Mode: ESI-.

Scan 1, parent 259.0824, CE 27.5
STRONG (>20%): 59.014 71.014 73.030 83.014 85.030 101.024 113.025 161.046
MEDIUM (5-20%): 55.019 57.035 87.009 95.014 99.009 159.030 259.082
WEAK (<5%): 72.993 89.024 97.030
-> Ion C11H15O7-, likely [M-H]- of C11H16O7; structure open. Confidence 0.88.
Possible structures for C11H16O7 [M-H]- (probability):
beta-Furfuryl-beta-glucoside, OCC1OC(OCc2ccoc2)C(O)C(O)C1O, p=0.24
something else, p=0.76
Assigned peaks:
55.019 C3H3O-
57.035 C3H5O-
59.014 C2H3O2-
71.014 C3H3O2-
73.030 C3H5O2-
83.014 C4H3O2-
85.030 C4H5O2-
87.009 C3H3O3-
95.014 C5H3O2-
97.030 C5H5O2-
99.009 C4H3O3-
101.024 C4H5O3-
113.025 C5H5O3-
159.030 C6H7O5-
161.046 C6H9O5- (C5H6O2 lost)
259.082 C11H15O7- (precursor)

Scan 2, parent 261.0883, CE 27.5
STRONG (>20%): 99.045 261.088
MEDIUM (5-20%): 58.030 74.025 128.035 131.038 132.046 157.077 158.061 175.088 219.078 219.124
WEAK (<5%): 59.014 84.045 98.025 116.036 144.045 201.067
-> Ion C13H13N2O4-, likely [M-H]- of C13H14N2O4; structure open. Confidence 0.94.
Possible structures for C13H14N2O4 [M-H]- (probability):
2-acetamido-3-(2-oxo-1,3-dihydroindol-3-yl)propanoic acid, CC(=O)NC(CC1C(=O)Nc2ccccc21)C(=O)O, p=0.10
CC(=O)N1C(C(=O)O)CC2(O)c3ccccc3NC12, p=0.09
something else, p=0.81
Assigned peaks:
58.030 C2H4NO-
59.014 C2H3O2-
74.025 C2H4NO2-
98.025 C4H4NO2-
99.045 C5H7O2-
116.036 C4H6NO3-
128.035 C5H6NO3-
131.038 C8H5NO-•
132.046 C8H6NO-
144.045 C9H6NO-
157.077 C10H9N2-
158.061 C10H8NO-
175.088 C10H11N2O- (C3H2O3 lost)
219.078 C11H11N2O3- (C2H2O lost)
261.088 C13H13N2O4- (precursor)

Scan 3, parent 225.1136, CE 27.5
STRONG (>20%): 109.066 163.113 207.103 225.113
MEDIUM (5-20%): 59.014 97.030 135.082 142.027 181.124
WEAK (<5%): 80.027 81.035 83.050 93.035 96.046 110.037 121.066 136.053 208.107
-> Ion C12H17O4-, likely [M-H]- of C12H18O4; structure open. Confidence 0.98.
Possible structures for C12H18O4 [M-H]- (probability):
7-(2-hydroxy-5-oxocyclopenten-1-yl)heptanoic acid, O=C(O)CCCCCCC1=C(O)CCC1=O, p=0.16
6-(2-formyl-5-oxocyclopentyl)hexanoic acid, O=CC1CCC(=O)C1CCCCCC(=O)O, p=0.07
7-(4-hydroxy-5-oxocyclopenten-1-yl)heptanoic acid, O=C(O)CCCCCCC1=CCC(O)C1=O, p=0.03
something else, p=0.74
Assigned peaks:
59.014 C2H3O2-
81.035 C5H5O-
97.030 C5H5O2-
109.066 C7H9O-
135.082 C9H11O- (C3H6O3 lost)
163.113 C11H15O- (CH2O3 lost)
181.124 C11H17O2- (CO2 lost)
207.103 C12H15O3- (H2O lost)
225.113 C12H17O4- (precursor)

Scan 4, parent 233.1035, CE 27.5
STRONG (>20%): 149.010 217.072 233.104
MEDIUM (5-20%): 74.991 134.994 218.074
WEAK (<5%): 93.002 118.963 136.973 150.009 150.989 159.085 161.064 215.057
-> Unassigned.

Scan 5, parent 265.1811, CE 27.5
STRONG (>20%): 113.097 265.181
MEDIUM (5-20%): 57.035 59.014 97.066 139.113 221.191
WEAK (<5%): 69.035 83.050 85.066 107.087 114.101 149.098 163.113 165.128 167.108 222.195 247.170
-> The ion is C16H25O3-. Class: Fatty Acyls. Confidence 1.00.
Assigned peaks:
57.035 C3H5O-
59.014 C2H3O2-
97.066 C6H9O-
113.097 C7H13O-
139.113 C9H15O-
149.098 C10H13O-
167.108 C10H15O2- (C6H10O lost)
221.191 C15H25O- (CO2 lost)
265.181 C16H25O3- (precursor)

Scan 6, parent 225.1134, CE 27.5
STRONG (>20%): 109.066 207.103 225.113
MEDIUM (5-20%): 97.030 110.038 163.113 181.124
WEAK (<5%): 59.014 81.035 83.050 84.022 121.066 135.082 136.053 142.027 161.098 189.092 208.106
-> Ion C12H17O4-, likely [M-H]- of C12H18O4; structure open. Confidence 0.98.
Possible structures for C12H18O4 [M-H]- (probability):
7-(2-hydroxy-5-oxocyclopenten-1-yl)heptanoic acid, O=C(O)CCCCCCC1=C(O)CCC1=O, p=0.16
6-(2-formyl-5-oxocyclopentyl)hexanoic acid, O=CC1CCC(=O)C1CCCCCC(=O)O, p=0.07
7-(4-hydroxy-5-oxocyclopenten-1-yl)heptanoic acid, O=C(O)CCCCCCC1=CCC(O)C1=O, p=0.03
something else, p=0.74
Assigned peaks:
59.014 C2H3O2-
97.030 C5H5O2-
109.066 C7H9O-
135.082 C9H11O- (C3H6O3 lost)
163.113 C11H15O- (CH2O3 lost)
181.124 C11H17O2- (CO2 lost)
207.103 C12H15O3- (H2O lost)
225.113 C12H17O4- (precursor)

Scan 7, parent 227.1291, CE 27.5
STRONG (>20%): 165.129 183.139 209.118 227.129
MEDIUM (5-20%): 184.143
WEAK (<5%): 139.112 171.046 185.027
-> The ion is C12H19O4-. Class: Fatty Acyls. Confidence 1.00.
Assigned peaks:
165.129 C11H17O- (CH2O3 lost)
183.139 C11H19O2- (CO2 lost)
209.118 C12H17O3- (H2O lost)
227.129 C12H19O4- (precursor)

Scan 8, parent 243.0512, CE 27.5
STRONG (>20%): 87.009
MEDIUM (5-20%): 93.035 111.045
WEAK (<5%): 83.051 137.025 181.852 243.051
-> Ion C10H11O7-, likely [M-H]- of C10H12O7; structure open. Confidence 0.96.
Possible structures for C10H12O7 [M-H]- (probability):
C=C(OC1CC(C(=O)O)=CC(O)C1O)C(=O)O, p=0.43
CC1(C(=O)O)OC2C=C(C(=O)O)CC(O)C2O1 (in silico), p=0.05
C=C(OC1C(O)CC=C(C(=O)O)C1O)C(=O)O, p=0.04
something else, p=0.48
Assigned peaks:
87.009 C3H3O3-
93.035 C6H5O-
111.045 C6H7O2-
137.025 C7H5O3-
243.051 C10H11O7- (precursor)

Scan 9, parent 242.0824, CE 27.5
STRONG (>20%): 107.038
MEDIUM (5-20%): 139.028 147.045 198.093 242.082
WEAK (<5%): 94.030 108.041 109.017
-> The ion is C14H12NO3-. Confidence 1.00.
Assigned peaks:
94.030 C5H4NO-
107.038 C6H5NO-•
139.028 C6H5NO3-•
147.045 C9H7O2- (C5H5NO lost)
198.093 C13H12NO- (CO2 lost)
242.082 C14H12NO3- (precursor)

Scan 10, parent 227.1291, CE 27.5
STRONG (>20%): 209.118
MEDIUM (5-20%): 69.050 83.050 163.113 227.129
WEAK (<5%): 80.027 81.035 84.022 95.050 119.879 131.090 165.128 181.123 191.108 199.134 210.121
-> The ion is C12H19O4-. Confidence 1.00.
Assigned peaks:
83.050 C5H7O-
163.113 C11H15O- (CH2O2 + H2O lost)
165.128 C11H17O- (CH2O3 lost)
209.118 C12H17O3- (H2O lost)
227.129 C12H19O4- (precursor)

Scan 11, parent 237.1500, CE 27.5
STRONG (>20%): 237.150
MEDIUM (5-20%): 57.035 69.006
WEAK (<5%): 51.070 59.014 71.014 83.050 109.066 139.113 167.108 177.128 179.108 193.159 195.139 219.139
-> The ion is C14H21O3-. Confidence 1.00.
Assigned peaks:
57.035 C3H5O-
59.014 C2H3O2-
71.014 C3H3O2-
83.050 C5H7O-
109.066 C7H9O-
139.113 C9H15O- (C5H6O2 lost)
167.108 C10H15O2- (C4H6O lost)
177.128 C12H17O- (C2H4O2 lost)
179.108 C11H15O2- (C3H6O lost)
193.159 C13H21O- (CO2 lost)
195.139 C12H19O2- (C2H2O lost)
219.139 C14H19O2- (H2O lost)
237.150 C14H21O3- (precursor)

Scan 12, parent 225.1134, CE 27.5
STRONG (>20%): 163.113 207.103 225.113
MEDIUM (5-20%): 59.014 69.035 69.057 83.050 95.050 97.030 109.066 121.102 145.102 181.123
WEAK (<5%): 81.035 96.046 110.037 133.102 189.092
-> Ion C12H17O4-, likely [M-H]- of C12H18O4; structure open. Confidence 0.91.
Possible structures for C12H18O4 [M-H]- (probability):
7-(2-hydroxy-5-oxocyclopenten-1-yl)heptanoic acid, O=C(O)CCCCCCC1=C(O)CCC1=O, p=0.15
6-(2-formyl-5-oxocyclopentyl)hexanoic acid, O=CC1CCC(=O)C1CCCCCC(=O)O, p=0.07
7-(4-hydroxy-5-oxocyclopenten-1-yl)heptanoic acid, O=C(O)CCCCCCC1=CCC(O)C1=O, p=0.03
something else, p=0.75
Assigned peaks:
59.014 C2H3O2-
69.035 C4H5O-
81.035 C5H5O-
83.050 C5H7O-
95.050 C6H7O-
97.030 C5H5O2-
109.066 C7H9O-
121.102 C9H13-
133.102 C10H13- (C2H4O4 lost)
145.102 C11H13- (CH4O4 lost)
163.113 C11H15O- (CH2O3 lost)
181.123 C11H17O2- (CO2 lost)
189.092 C12H13O2- (2 H2O lost)
207.103 C12H15O3- (H2O lost)
225.113 C12H17O4- (precursor)

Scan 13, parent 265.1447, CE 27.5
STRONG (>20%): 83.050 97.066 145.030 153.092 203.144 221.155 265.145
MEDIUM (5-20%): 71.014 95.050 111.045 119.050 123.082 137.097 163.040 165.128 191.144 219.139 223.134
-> The ion is C15H21O4-. Confidence 1.00.
Assigned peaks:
71.014 C3H3O2-
83.050 C5H7O-
95.050 C6H7O-
97.066 C6H9O-
111.045 C6H7O2-
119.050 C8H7O-
123.082 C8H11O-
137.097 C9H13O-
145.030 C9H5O2-
153.092 C9H13O2-
163.040 C9H7O3-
165.128 C11H17O-
191.144 C13H19O- (C2H2O3 lost)
203.144 C14H19O- (CH2O3 lost)
219.139 C14H19O2- (CH2O2 lost)
221.155 C14H21O2- (CO2 lost)
223.134 C13H19O3- (C2H2O lost)
265.145 C15H21O4- (precursor)

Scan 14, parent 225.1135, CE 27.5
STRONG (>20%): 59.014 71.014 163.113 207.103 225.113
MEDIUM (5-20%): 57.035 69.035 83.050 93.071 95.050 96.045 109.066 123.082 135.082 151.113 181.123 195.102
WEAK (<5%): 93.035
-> Ion C12H17O4-, likely [M-H]- of C12H18O4; structure open. Confidence 1.00.
Possible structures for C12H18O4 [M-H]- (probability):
6-(2-formyl-5-oxocyclopentyl)hexanoic acid, O=CC1CCC(=O)C1CCCCCC(=O)O, p=0.07
something else, p=0.93
Assigned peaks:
57.035 C3H5O-
59.014 C2H3O2-
69.035 C4H5O-
71.014 C3H3O2-
83.050 C5H7O-
93.035 C6H5O-
93.071 C7H9-
95.050 C6H7O-
109.066 C7H9O-
123.082 C8H11O-
135.082 C9H11O- (C3H6O3 lost)
151.113 C10H15O- (C2H2O3 lost)
163.113 C11H15O- (CH2O3 lost)
181.123 C11H17O2- (CO2 lost)
195.102 C11H15O3- (CH2O lost)
207.103 C12H15O3- (H2O lost)
225.113 C12H17O4- (precursor)

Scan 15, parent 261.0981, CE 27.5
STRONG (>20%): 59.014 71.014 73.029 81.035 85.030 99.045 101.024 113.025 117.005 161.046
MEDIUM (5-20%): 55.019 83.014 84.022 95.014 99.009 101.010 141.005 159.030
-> Ion C11H17O7-, likely [M-H]- of C11H18O7; structure open. Confidence 0.98.
Assigned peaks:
55.019 C3H3O-
59.014 C2H3O2-
71.014 C3H3O2-
73.029 C3H5O2-
81.035 C5H5O-
83.014 C4H3O2-
85.030 C4H5O2-
95.014 C5H3O2-
99.009 C4H3O3-
99.045 C5H7O2-
101.024 C4H5O3-
113.025 C5H5O3-
141.005 C2H5O7-
159.030 C6H7O5-
161.046 C6H9O5-

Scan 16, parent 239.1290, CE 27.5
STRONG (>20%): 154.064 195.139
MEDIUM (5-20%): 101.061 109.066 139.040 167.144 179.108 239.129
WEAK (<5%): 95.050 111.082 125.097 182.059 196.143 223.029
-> The ion is C13H19O4-. Confidence 0.99.
Assigned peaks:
101.061 C5H9O2-
109.066 C7H9O-
111.082 C7H11O-
139.040 C7H7O3-
154.064 C8H10O3-•
167.144 C11H19O- (C2O3 lost)
179.108 C11H15O2- (C2H4O2 lost)
195.139 C12H19O2- (CO2 lost)
239.129 C13H19O4- (precursor)

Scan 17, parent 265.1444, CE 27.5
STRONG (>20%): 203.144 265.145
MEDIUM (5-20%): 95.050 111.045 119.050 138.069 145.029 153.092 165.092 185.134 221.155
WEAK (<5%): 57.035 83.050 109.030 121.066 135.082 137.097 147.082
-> The ion is C15H21O4-. Class: Prenol lipids. Confidence 1.00.
Assigned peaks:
57.035 C3H5O-
83.050 C5H7O-
95.050 C6H7O-
109.030 C6H5O2-
111.045 C6H7O2-
119.050 C8H7O-
121.066 C8H9O-
135.082 C9H11O-
137.097 C9H13O-
138.069 C8H10O2-•
145.029 C9H5O2-
147.082 C10H11O-
153.092 C9H13O2-
165.092 C10H13O2-
185.134 C14H17- (CH4O4 lost)
203.144 C14H19O- (CH2O3 lost)
221.155 C14H21O2- (CO2 lost)
265.145 C15H21O4- (precursor)

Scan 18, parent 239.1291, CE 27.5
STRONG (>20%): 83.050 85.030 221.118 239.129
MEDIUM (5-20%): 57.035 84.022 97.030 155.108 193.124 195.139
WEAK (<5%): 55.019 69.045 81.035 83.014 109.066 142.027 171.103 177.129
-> The ion is C13H19O4-. Confidence 1.00.
Assigned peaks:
57.035 C3H5O-
81.035 C5H5O-
83.014 C4H3O2-
83.050 C5H7O-
85.030 C4H5O2-
97.030 C5H5O2-
155.108 C9H15O2- (C4H4O2 lost)
171.103 C9H15O3- (C4H4O lost)
177.129 C12H17O- (CH2O3 lost)
193.124 C12H17O2- (CH2O2 lost)
195.139 C12H19O2- (CO2 lost)
221.118 C13H17O3- (H2O lost)
239.129 C13H19O4- (precursor)

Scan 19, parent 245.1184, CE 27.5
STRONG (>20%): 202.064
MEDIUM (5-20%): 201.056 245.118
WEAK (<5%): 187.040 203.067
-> The ion is C15H17O3-. Confidence 1.00.
Assigned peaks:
201.056 C12H9O3- (C3H8 lost)
202.064 C12H10O3-•
245.118 C15H17O3- (precursor)

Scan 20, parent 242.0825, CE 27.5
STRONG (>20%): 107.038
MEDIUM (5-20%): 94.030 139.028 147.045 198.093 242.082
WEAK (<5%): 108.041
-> The ion is C14H12NO3-. Confidence 1.00.
Assigned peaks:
94.030 C5H4NO-
107.038 C6H5NO-•
147.045 C9H7O2- (C5H5NO lost)
198.093 C13H12NO- (CO2 lost)
242.082 C14H12NO3- (precursor)

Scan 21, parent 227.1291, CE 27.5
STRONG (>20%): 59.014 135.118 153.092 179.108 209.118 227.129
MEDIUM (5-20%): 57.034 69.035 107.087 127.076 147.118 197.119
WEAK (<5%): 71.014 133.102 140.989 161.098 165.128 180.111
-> The ion is C12H19O4-. Confidence 1.00.
Assigned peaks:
57.034 C3H5O-
59.014 C2H3O2-
69.035 C4H5O-
107.087 C8H11-
127.076 C7H11O2-
135.118 C10H15- (C2H4O4 lost)
147.118 C11H15- (CH4O4 lost)
153.092 C9H13O2- (C3H6O2 lost)
179.108 C11H15O2- (CH4O2 lost)
197.119 C11H17O3- (CH2O lost)
209.118 C12H17O3- (H2O lost)
227.129 C12H19O4- (precursor)

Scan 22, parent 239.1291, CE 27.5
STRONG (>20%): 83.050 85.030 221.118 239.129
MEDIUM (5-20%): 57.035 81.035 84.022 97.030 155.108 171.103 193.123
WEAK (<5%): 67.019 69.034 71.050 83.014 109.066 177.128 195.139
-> The ion is C13H19O4-. Confidence 1.00.
Assigned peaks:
57.035 C3H5O-
81.035 C5H5O-
83.014 C4H3O2-
83.050 C5H7O-
85.030 C4H5O2-
97.030 C5H5O2-
155.108 C9H15O2- (C4H4O2 lost)
171.103 C9H15O3- (C4H4O lost)
193.123 C12H17O2- (CH2O2 lost)
195.139 C12H19O2- (CO2 lost)
221.118 C13H17O3- (H2O lost)
239.129 C13H19O4- (precursor)

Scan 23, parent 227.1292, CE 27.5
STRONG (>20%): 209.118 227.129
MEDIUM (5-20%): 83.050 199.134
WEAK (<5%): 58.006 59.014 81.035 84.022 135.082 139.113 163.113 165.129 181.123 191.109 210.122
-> The ion is C12H19O4-. Confidence 1.00.
Assigned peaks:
83.050 C5H7O-
165.129 C11H17O- (CH2O3 lost)
199.134 C11H19O3- (CO lost)
209.118 C12H17O3- (H2O lost)
227.129 C12H19O4- (precursor)

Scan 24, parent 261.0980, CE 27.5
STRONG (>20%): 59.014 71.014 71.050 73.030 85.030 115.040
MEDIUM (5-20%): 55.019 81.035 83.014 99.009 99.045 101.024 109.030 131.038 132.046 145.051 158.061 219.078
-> Ion C11H17O7-, likely [M-H]- of C11H18O7; structure open. Confidence 0.95.
Assigned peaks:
55.019 C3H3O-
59.014 C2H3O2-
71.014 C3H3O2-
71.050 C4H7O-
73.030 C3H5O2-
81.035 C5H5O-
83.014 C4H3O2-
85.030 C4H5O2-
99.009 C4H3O3-
99.045 C5H7O2-
101.024 C4H5O3-
109.030 C6H5O2-
115.040 C5H7O3-
145.051 C6H9O4-

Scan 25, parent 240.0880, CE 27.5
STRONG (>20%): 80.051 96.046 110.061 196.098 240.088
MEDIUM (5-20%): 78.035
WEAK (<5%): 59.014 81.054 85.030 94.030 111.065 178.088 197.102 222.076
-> The ion is C11H14NO5-. Confidence 1.00.
Assigned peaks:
59.014 C2H3O2-
78.035 C5H4N-
80.051 C5H6N-
96.046 C5H6NO-
110.061 C6H8NO-
196.098 C10H14NO3- (CO2 lost)
240.088 C11H14NO5- (precursor)

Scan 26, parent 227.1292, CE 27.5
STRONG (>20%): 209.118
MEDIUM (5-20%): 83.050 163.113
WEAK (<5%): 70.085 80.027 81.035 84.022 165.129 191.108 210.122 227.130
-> The ion is C12H19O4-. Confidence 1.00.
Assigned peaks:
83.050 C5H7O-
163.113 C11H15O- (CH2O2 + H2O lost)
165.129 C11H17O- (CH2O3 lost)
209.118 C12H17O3- (H2O lost)
227.130 C12H19O4- (precursor)

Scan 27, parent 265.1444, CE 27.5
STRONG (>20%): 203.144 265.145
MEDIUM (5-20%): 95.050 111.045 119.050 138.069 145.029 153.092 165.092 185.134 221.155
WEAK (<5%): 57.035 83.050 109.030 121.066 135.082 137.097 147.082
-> The ion is C15H21O4-. Confidence 1.00.
Assigned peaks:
57.035 C3H5O-
83.050 C5H7O-
95.050 C6H7O-
109.030 C6H5O2-
111.045 C6H7O2-
119.050 C8H7O-
121.066 C8H9O-
135.082 C9H11O-
137.097 C9H13O-
138.069 C8H10O2-•
145.029 C9H5O2-
147.082 C10H11O-
153.092 C9H13O2-
165.092 C10H13O2-
185.134 C14H17- (CH4O4 lost)
203.144 C14H19O- (CH2O3 lost)
221.155 C14H21O2- (CO2 lost)
265.145 C15H21O4- (precursor)

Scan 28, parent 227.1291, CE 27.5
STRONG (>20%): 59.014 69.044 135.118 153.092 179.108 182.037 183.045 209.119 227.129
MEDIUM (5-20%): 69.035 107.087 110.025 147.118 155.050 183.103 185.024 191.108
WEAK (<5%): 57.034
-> The ion is C12H19O4-. Confidence 1.00.
Assigned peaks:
57.034 C3H5O-
59.014 C2H3O2-
69.035 C4H5O-
107.087 C8H11-
135.118 C10H15- (C2H4O4 lost)
147.118 C11H15- (CH4O4 lost)
153.092 C9H13O2- (C3H6O2 lost)
179.108 C11H15O2- (CH4O2 lost)
183.103 C10H15O3- (C2H4O lost)
191.108 C12H15O2- (2 H2O lost)
209.119 C12H17O3- (H2O lost)
227.129 C12H19O4- (precursor)

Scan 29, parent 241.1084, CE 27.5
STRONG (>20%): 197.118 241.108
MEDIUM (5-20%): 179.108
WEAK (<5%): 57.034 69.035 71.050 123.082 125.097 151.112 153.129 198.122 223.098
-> Ion C12H17O5-, likely [M-H]- of C12H18O5; structure open. Confidence 1.00.
Assigned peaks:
71.050 C4H7O-
179.108 C11H15O2- (CH2O3 lost)
197.118 C11H17O3- (CO2 lost)
241.108 C12H17O5- (precursor)

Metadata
Source given for the study: Lygodium japonicum
Instrument: Q Exactive
Dataset: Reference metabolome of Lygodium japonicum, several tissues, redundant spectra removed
